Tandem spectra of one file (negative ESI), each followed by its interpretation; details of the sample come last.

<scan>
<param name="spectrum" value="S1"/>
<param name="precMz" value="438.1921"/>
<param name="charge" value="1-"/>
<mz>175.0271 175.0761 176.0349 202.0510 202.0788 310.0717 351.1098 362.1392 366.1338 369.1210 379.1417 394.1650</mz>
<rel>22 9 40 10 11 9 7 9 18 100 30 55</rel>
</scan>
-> C25H28NO6-; most likely C25H29NO6 as [M-H]-. No structure assigned.
Annotated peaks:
- 394.1650: C23H24NO5- (loss of C2H4O)
- 379.1417: C22H21NO5-•
- 369.1210: C20H19NO6-•
- 366.1338: C21H20NO5- (loss of C4H8O)
- 362.1392: C22H20NO4- (loss of C3H8O2)
- 310.0717: C17H12NO5-
- 202.0510: C11H8NO3-
- 176.0349: C9H6NO3-
- 175.0761: C11H11O2-
- 175.0271: C9H5NO3-•

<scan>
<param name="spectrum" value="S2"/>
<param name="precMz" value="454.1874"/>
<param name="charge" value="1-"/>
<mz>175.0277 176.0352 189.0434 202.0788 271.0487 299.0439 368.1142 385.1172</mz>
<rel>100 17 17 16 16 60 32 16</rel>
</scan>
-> C25H28NO7-; most likely C25H29NO7 as [M-H]-. No structure assigned.
Annotated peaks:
- 385.1172: C20H19NO7-•
- 368.1142: C20H18NO6- (loss of C5H10O)
- 299.0439: C15H9NO6-•
- 271.0487: C14H9NO5-•
- 189.0434: C10H7NO3-•
- 176.0352: C9H6NO3-
- 175.0277: C9H5NO3-•

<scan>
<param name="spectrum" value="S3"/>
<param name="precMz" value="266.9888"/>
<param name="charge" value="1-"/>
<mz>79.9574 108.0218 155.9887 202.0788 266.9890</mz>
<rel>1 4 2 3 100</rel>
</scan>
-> C12H8ClO3S-; most likely C12H9ClO3S as [M-H]-. No structure assigned.
Candidates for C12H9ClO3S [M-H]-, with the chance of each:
- 4-(4-chlorophenyl)sulfonylphenol, O=S(=O)(c1ccc(O)cc1)c1ccc(Cl)cc1 (0.16)
- 2-(4-chlorophenyl)sulfonylphenol, O=S(=O)(c1ccc(Cl)cc1)c1ccccc1O (in silico) (0.04)
- not listed (0.80)
Annotated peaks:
- 266.9890: precursor
- 155.9887: C6H4O3S-•
- 108.0218: C6H4O2-•

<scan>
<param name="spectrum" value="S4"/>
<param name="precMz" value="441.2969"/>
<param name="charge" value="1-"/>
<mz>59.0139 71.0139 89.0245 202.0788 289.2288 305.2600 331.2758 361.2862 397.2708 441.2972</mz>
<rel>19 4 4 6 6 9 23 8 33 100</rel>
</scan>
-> Formula only (level 4): ion C23H41N2O6-; adduct uncertain.
Annotated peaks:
- 441.2972: precursor
- 397.2708: C21H37N2O5- (loss of C2H4O)
- 361.2862: C22H37N2O2- (loss of CH4O4)
- 331.2758: C21H35N2O-
- 305.2600: C19H33N2O-
- 289.2288: C18H29N2O-
- 89.0245: C3H5O3-
- 71.0139: C3H3O2-
- 59.0139: C2H3O2-

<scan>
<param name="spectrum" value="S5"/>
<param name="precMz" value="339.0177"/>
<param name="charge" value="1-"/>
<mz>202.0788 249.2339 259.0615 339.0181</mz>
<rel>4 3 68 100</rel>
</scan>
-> C14H11O8S-; most likely C14H12O8S as [M-H]-. No structure assigned.
Annotated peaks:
- 339.0181: precursor
- 259.0615: C14H11O5- (loss of SO3)

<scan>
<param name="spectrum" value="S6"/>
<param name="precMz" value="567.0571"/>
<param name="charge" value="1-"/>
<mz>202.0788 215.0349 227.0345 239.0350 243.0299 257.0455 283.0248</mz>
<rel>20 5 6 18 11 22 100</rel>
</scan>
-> Composition C30H15O12-; not identified further.

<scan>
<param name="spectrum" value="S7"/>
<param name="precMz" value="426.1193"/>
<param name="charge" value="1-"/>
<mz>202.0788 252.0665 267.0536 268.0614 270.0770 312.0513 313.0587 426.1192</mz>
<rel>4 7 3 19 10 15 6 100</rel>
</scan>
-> Best ion formula, uncertain: C22H20NO8-.
Annotated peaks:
- 426.1192: precursor
- 313.0587: C16H11NO6-•
- 312.0513: C16H10NO6-
- 270.0770: C15H12NO4-
- 268.0614: C15H10NO4-
- 267.0536: C15H9NO4-•
- 252.0665: C15H10NO3-

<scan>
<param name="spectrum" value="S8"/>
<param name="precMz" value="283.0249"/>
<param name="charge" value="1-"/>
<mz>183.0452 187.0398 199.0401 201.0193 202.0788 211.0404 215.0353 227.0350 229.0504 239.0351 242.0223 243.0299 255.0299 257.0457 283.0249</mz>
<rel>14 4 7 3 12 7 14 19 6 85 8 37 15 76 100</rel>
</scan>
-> Composition C15H7O6-; not identified further.
Annotated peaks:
- 283.0249: precursor
- 227.0350: C13H7O4- (loss of C2O2)
- 211.0404: C13H7O3- (loss of C2O3)
- 199.0401: C12H7O3- (loss of C3O3)
- 183.0452: C12H7O2- (loss of C3O4)

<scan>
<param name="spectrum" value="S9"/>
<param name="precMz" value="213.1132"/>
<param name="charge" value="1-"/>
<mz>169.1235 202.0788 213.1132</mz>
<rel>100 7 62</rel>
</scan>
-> C11H17O4-; most likely C11H18O4 as [M-H]-. No structure assigned.
Annotated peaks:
- 213.1132: precursor
- 169.1235: C10H17O2- (loss of CO2)

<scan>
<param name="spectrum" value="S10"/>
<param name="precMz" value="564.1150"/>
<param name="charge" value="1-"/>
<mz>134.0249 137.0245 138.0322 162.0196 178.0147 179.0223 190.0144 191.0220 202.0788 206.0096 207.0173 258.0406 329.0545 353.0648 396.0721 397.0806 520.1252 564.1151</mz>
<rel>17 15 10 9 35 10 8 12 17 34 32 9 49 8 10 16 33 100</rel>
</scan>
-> Ion C28H22NO12-; neutral C28H23NO12, RDBE 18; structure open.
Annotated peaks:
- 564.1151: precursor
- 520.1252: C27H22NO10- (loss of CO2)
- 397.0806: C20H15NO8-•
- 396.0721: C20H14NO8-
- 329.0545: C16H11NO7-•
- 258.0406: C13H8NO5-
- 207.0173: C9H5NO5-•
- 191.0220: C9H5NO4-•
- 179.0223: C8H5NO4-•
- 138.0322: C7H6O3-•
- 137.0245: C7H5O3-
- 134.0249: C7H4NO2-

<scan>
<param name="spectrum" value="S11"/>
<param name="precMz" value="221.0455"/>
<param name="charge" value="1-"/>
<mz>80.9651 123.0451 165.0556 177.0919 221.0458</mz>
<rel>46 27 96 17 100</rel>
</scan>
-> Composition C11H9O5-; not identified further.
Annotated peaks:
- 221.0458: precursor
- 165.0556: C9H9O3- (loss of C2O2)
- 123.0451: C7H7O2- (loss of C4H2O3)

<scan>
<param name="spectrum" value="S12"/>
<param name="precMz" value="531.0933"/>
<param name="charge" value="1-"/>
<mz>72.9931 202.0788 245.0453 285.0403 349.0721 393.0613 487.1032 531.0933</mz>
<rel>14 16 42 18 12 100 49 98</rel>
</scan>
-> C28H19O11-; most likely C28H20O11 as [M-H]-. No structure assigned.
Annotated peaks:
- 531.0933: precursor
- 487.1032: C27H19O9- (loss of CO2)
- 393.0613: C21H13O8-
- 349.0721: C20H13O6-
- 285.0403: C15H9O6-
- 245.0453: C13H9O5-
- 72.9931: C2HO3-

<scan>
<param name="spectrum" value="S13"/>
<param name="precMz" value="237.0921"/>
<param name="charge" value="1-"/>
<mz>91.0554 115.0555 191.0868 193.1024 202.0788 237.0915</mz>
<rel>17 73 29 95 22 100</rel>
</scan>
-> Composition C16H13O2-; not identified further.
Annotated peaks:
- 237.0915: precursor
- 193.1024: C15H13- (loss of CO2)
- 191.0868: C15H11- (loss of CH2O2)
- 115.0555: C9H7-
- 91.0554: C7H7-

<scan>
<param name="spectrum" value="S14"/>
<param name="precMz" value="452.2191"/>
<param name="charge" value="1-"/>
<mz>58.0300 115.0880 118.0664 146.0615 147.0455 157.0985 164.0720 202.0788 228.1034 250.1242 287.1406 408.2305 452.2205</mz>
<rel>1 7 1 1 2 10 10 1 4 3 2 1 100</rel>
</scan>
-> Composition C25H30N3O5-; not identified further. Class: Polypeptides.
Annotated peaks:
- 452.2205: precursor
- 287.1406: C16H19N2O3-
- 250.1242: C17H16NO-
- 228.1034: C14H14NO2-
- 164.0720: C9H10NO2-
- 157.0985: C7H13N2O2-
- 147.0455: C9H7O2-
- 146.0615: C9H8NO-
- 118.0664: C8H8N-
- 115.0880: C5H11N2O-
- 58.0300: C2H4NO-

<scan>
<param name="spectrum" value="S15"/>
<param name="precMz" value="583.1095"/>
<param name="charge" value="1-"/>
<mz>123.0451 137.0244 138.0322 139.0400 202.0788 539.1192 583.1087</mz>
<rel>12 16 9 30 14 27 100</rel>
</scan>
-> Best formula C28H24O14 as [M-H]-; not identified further.
Annotated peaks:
- 583.1087: precursor
- 539.1192: C27H23O12- (loss of CO2)
- 139.0400: C7H7O3-
- 138.0322: C7H6O3-•
- 137.0244: C7H5O3-
- 123.0451: C7H7O2-

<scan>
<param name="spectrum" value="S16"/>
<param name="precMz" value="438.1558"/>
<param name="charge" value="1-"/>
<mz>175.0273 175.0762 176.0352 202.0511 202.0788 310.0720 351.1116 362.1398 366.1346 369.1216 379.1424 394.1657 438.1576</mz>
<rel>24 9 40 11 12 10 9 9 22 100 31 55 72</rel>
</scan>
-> C24H24NO7-; most likely C24H25NO7 as [M-H]-. No structure assigned.
Annotated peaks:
- 438.1576: precursor
- 394.1657: C23H24NO5- (loss of CO2)
- 379.1424: C22H21NO5-•
- 369.1216: C20H19NO6-•
- 366.1346: C21H20NO5- (loss of C3H4O2)
- 362.1398: C22H20NO4- (loss of C2H4O3)
- 310.0720: C17H12NO5-
- 202.0511: C11H8NO3-
- 176.0352: C9H6NO3-
- 175.0762: C11H11O2-
- 175.0273: C9H5NO3-•

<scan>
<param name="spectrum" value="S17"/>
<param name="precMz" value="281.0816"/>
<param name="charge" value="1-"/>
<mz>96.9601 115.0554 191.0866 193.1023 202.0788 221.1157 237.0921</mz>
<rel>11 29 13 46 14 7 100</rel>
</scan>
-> C17H13O4-; most likely C17H14O4 as [M-H]-. No structure assigned.
Candidates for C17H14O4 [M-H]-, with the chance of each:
- O=C(O)C(Cc1ccccc1)=C(C(=O)O)c1ccccc1 (in silico) (0.08)
- O=C(O)c1ccc(C2CC2c2ccccc2)c(C(=O)O)c1 (0.06)
- 2,2-diphenylcyclopropane-1,1-dicarboxylic acid, O=C(O)C1(C(=O)O)CC1(c1ccccc1)c1ccccc1 (0.04)
- 2,3-diphenylcyclopropane-1,1-dicarboxylic acid, O=C(O)C1(C(=O)O)C(c2ccccc2)C1c1ccccc1 (0.04)
- not listed (0.78)
Annotated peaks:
- 237.0921: C16H13O2- (loss of CO2)
- 193.1023: C15H13- (loss of C2O4)
- 191.0866: C15H11- (loss of C2H2O4)
- 115.0554: C9H7-

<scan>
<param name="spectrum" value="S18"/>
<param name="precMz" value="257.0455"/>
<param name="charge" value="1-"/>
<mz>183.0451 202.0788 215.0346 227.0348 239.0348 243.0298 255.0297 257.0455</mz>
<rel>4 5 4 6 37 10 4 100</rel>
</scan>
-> Composition C14H9O5-; not identified further.
Annotated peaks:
- 257.0455: precursor
- 243.0298: C13H7O5- (loss of CH2)
- 227.0348: C13H7O4- (loss of CH2O)
- 215.0346: C12H7O4- (loss of C2H2O)
- 183.0451: C12H7O2- (loss of C2H2O3)

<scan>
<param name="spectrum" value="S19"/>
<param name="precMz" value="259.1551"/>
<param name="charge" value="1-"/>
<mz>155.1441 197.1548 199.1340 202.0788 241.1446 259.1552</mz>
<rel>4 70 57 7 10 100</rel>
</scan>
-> Composition C13H23O5-; not identified further.
Annotated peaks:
- 259.1552: precursor
- 241.1446: C13H21O4- (loss of H2O)
- 199.1340: C11H19O3- (loss of C2H4O2)
- 197.1548: C12H21O2- (loss of CH2O3)
- 155.1441: C10H19O-

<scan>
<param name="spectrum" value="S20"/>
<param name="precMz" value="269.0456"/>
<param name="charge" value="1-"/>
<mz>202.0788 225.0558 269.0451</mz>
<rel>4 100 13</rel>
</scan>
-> C15H9O5-; most likely C15H10O5 as [M-H]-. No structure assigned.
Candidates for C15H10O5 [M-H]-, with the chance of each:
- Rheinanthrone, O=C(O)c1cc(O)c2c(c1)Cc1cccc(O)c1C2=O (0.14)
- not listed (0.86)
Annotated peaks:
- 269.0451: precursor
- 225.0558: C14H9O3- (loss of CO2)
